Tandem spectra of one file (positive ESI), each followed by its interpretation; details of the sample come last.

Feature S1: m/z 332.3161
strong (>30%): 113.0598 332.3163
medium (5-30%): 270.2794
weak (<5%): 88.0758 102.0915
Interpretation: Fragments: 270.2794 C17H36NO+, 113.0598 C6H9O2+, 88.0758 C4H10NO+. Ion formula probably C19H42NO3+. Retention 8.8 min.

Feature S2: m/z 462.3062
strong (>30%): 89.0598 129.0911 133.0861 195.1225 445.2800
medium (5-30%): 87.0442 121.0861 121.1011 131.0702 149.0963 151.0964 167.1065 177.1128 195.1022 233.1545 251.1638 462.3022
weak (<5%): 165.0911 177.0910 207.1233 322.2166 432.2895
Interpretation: Ion formula probably C23H44NO8+. Retention 8.8 min.

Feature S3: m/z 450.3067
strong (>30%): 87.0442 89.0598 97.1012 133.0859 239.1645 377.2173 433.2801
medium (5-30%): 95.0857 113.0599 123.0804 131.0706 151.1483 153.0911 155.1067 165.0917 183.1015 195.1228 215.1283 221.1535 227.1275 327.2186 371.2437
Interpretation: Fragments: 433.2801 C22H41O8+, 239.1645 C14H23O3+, 89.0598 C4H9O2+. Ion formula probably C22H44NO8+. Retention 8.9 min.

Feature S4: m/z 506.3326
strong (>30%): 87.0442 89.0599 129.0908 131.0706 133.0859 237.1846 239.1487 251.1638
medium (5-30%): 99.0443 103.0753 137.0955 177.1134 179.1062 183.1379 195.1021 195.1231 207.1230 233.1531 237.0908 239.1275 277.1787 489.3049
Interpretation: Main product ions: 239.1487 C10H23O6+, 129.0908 C7H13O2+, 89.0599 C4H9O2+, 87.0442 C4H7O2+. Ion formula probably C25H48NO9+. Retention 8.8 min.

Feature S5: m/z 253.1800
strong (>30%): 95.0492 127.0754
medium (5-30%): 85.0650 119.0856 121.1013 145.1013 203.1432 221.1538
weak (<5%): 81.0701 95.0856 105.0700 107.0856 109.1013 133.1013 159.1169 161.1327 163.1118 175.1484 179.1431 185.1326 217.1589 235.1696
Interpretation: Peaks explained: 221.1538 C14H21O2+, 127.0754 C7H11O2+, 121.1013 C9H13+, 95.0492 C6H7O+. C15H25O3+; most likely C15H24O3 as [M+H]+. No structure assigned. Retention 8.8 min.

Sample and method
Source given for the study: Ocean Environmental Samples
Acquired on: Q Exactive
Run details: method: Q Exactive LC-MS
Title: 220420 PlumesBlooms EnvMetabOrbi
Accession: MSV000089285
